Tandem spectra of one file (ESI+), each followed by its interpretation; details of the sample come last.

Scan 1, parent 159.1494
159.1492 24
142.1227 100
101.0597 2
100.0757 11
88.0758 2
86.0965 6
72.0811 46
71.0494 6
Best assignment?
Likely formula C8H18N2O ([M+H]+, ion C8H19N2O+). Class: Carboximidic acids and derivatives. Retention time: 25 s.
Fragment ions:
- 159.1492 C8H19N2O+ (precursor)
- 142.1227 C8H16NO+
- 100.0757 C5H10NO+
- 86.0965 C5H12N+
- 72.0811 C4H10N+
- 71.0494 C4H7O+
Structure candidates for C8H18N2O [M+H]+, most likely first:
- 0.12 CCC=C(O)NCCCCN (in silico)
- 0.88 other

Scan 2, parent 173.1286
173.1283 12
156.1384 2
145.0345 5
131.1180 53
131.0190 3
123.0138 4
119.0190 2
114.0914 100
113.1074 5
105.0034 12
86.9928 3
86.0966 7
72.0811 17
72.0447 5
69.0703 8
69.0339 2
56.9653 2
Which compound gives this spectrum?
Neutral formula C8H16N2O2 ([M+H]+); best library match N-(4-acetamidobutyl)acetamide, SMILES CC(=O)NCCCCNC(C)=O. Isomers are not excluded. Retention time: 25 s.
Fragment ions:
- 173.1283 C8H17N2O2+ (precursor)
- 131.1180 C6H15N2O+
- 114.0914 C6H12NO+ from *CCCCNC(C)=O
- 113.1074 C6H13N2+
- 72.0811 C4H10N+
- 72.0447 C3H6NO+

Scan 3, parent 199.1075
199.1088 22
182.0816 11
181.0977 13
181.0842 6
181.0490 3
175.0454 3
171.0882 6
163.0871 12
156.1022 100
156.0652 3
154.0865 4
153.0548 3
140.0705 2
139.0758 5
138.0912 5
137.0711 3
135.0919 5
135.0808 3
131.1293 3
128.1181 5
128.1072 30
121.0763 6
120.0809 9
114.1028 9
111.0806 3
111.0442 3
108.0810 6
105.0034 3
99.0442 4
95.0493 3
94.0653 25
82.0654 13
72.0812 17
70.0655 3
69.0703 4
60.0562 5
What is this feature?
Ion formula C9H15N2O3+; adduct and structure open. Retention time: 30 s.
Fragment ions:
- 199.1088 C9H15N2O3+ (precursor)
- 182.0816 C9H12NO3+
- 181.0977 C9H13N2O2+
- 163.0871 C9H11N2O+
- 156.1022 C8H14NO2+
- 154.0865 C8H12NO2+
- 139.0758 C8H11O2+
- 138.0912 C8H12NO+
- 135.0919 C8H11N2+
- 128.1072 C7H14NO+
- 121.0763 C7H9N2+
- 120.0809 C8H10N+
- 108.0810 C7H10N+
- 99.0442 C5H7O2+
- 94.0653 C6H8N+
- 82.0654 C5H8N+
- 72.0812 C4H10N+

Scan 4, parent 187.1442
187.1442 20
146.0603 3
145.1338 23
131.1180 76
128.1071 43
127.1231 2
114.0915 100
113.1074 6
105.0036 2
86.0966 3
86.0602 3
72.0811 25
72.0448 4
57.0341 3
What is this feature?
Likely formula C9H18N2O2 ([M+H]+, ion C9H19N2O2+). Class: Carboxylic acids and derivatives. Retention time: 34 s.
Fragment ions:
- 187.1442 C9H19N2O2+ (precursor)
- 145.1338 C7H17N2O+
- 131.1180 C6H15N2O+
- 128.1071 C7H14NO+
- 114.0915 C6H12NO+
- 113.1074 C6H13N2+
- 72.0811 C4H10N+
Structure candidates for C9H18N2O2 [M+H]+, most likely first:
- 0.23 N-(4-acetamidobutyl)propanamide, CCC(=O)NCCCCNC(C)=O (in silico)
- 0.77 other

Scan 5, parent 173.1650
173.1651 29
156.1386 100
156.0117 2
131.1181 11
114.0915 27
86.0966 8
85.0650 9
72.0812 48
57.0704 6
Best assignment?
Likely formula C9H20N2O ([M+H]+, ion C9H21N2O+). Retention time: 34 s.
Fragment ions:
- 173.1651 C9H21N2O+ (precursor)
- 156.1386 C9H18NO+
- 131.1181 C6H15N2O+
- 114.0915 C6H12NO+
- 86.0966 C5H12N+
- 85.0650 C5H9O+
- 72.0812 C4H10N+
- 57.0704 C4H9+

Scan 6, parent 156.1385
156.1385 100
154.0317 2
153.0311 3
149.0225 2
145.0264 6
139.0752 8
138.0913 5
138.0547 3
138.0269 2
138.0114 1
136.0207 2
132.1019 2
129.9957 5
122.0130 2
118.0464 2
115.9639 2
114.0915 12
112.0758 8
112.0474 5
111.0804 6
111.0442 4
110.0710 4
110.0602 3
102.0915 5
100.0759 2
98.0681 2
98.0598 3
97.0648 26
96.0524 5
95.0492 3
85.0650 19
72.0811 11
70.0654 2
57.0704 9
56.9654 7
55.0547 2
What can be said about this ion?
Ion formula C9H18NO+; adduct and structure open. Retention time: 42 s.
Fragment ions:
- 156.1385 C9H18NO+ (precursor)
- 114.0915 C6H12NO+
- 112.0758 C6H10NO+
- 111.0804 C7H11O+
- 102.0915 C5H12NO+
- 100.0759 C5H10NO+
- 98.0598 C5H8NO+
- 97.0648 C6H9O+
- 85.0650 C5H9O+
- 72.0811 C4H10N+
- 70.0654 C4H8N+
- 57.0704 C4H9+
- 55.0547 C4H7+

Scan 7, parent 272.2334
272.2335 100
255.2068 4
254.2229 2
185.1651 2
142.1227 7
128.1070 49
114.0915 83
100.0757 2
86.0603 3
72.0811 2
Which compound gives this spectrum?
Ion formula C14H30N3O2+; adduct and structure open. Retention time: 54 s.
Fragment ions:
- 272.2335 C14H30N3O2+ (precursor)
- 255.2068 C14H27N2O2+
- 142.1227 C8H16NO+
- 128.1070 C7H14NO+
- 114.0915 C6H12NO+

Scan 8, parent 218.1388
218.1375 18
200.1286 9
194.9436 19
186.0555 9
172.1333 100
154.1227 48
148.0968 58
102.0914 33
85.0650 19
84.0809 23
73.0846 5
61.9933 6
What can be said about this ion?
Ion formula C10H20NO4+; adduct and structure open. Class: Carboxylic acids and derivatives. Retention time: 63 s.
Fragment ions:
- 218.1375 C10H20NO4+ (precursor)
- 200.1286 C10H18NO3+
- 172.1333 C9H18NO2+
- 154.1227 C9H16NO+
- 148.0968 C6H14NO3+
- 102.0914 C5H12NO+
- 85.0650 C5H9O+
- 84.0809 C5H10N+

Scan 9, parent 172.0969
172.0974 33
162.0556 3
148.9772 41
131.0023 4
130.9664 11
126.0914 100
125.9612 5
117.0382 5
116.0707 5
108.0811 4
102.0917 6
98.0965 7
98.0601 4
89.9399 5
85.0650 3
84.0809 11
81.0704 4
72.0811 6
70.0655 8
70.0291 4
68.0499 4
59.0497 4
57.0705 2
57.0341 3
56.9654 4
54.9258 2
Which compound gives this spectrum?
Ion formula C8H14NO3+; adduct and structure open. Retention time: 70 s.
Fragment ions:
- 172.0974 C8H14NO3+ (precursor)
- 126.0914 C7H12NO+
- 116.0707 C5H10NO2+
- 102.0917 C5H12NO+
- 98.0965 C6H12N+
- 84.0809 C5H10N+
- 72.0811 C4H10N+
- 70.0655 C4H8N+
- 70.0291 C3H4NO+

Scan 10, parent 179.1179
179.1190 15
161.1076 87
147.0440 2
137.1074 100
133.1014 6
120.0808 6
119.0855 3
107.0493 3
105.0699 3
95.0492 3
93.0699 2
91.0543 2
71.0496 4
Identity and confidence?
Ion formula C10H15N2O+; adduct and structure open. Class: Benzene and substituted derivatives. Retention time: 77 s.
Fragment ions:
- 179.1190 C10H15N2O+ (precursor)
- 161.1076 C10H13N2+
- 137.1074 C8H13N2+
- 120.0808 C8H10N+

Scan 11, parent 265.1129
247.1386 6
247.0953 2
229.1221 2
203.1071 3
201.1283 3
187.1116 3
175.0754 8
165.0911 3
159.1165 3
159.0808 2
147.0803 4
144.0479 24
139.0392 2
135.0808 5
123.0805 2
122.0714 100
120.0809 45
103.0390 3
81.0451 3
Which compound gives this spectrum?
Ion formula C12H17N4OS+; adduct and structure open. Class: Diazines. Retention time: 81 s.
Fragment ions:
- 144.0479 C6H10NOS+
- 135.0808 C9H11O+
- 122.0714 C6H8N3+
- 120.0809 C8H10N+

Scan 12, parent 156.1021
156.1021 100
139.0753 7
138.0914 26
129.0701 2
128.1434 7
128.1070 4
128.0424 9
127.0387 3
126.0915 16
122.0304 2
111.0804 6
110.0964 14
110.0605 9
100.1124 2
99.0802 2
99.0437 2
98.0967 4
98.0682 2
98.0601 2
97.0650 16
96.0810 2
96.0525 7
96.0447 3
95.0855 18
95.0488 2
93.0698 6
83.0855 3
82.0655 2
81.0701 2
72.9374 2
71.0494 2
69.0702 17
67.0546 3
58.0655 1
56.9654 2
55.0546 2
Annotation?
Ion formula C8H14NO2+; adduct and structure open. Retention time: 82 s.
Fragment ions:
- 156.1021 C8H14NO2+ (precursor)
- 139.0753 C8H11O2+
- 138.0914 C8H12NO+
- 128.1070 C7H14NO+
- 126.0915 C7H12NO+
- 111.0804 C7H11O+
- 110.0964 C7H12N+
- 110.0605 C6H8NO+
- 100.1124 C6H14N+
- 99.0802 C6H11O+
- 99.0437 C5H7O2+
- 98.0967 C6H12N+
- 98.0601 C5H8NO+
- 97.0650 C6H9O+
- 96.0810 C6H10N+
- 96.0447 C5H6NO+
- 95.0855 C7H11+
- 95.0488 C6H7O+
- 93.0698 C7H9+
- 83.0855 C6H11+
- 82.0655 C5H8N+
- 81.0701 C6H9+
- 71.0494 C4H7O+
- 69.0702 C5H9+
- 67.0546 C5H7+
- 58.0655 C3H8N+
- 55.0546 C4H7+

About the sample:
Organism: Homo sapiens
Mass spectrometer: Q Exactive
Study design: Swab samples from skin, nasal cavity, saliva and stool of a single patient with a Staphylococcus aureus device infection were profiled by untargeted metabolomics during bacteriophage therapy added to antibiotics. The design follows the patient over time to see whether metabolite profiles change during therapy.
Time: day 3
Clinical group: Staphylococcus aureus device infection
Material: feces swab
Method: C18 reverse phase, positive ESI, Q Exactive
Extract: ethanol-water (9:1)
Treatment: bacteriophage therapy with antibiotics
Dataset: Bacteriophage
Tags: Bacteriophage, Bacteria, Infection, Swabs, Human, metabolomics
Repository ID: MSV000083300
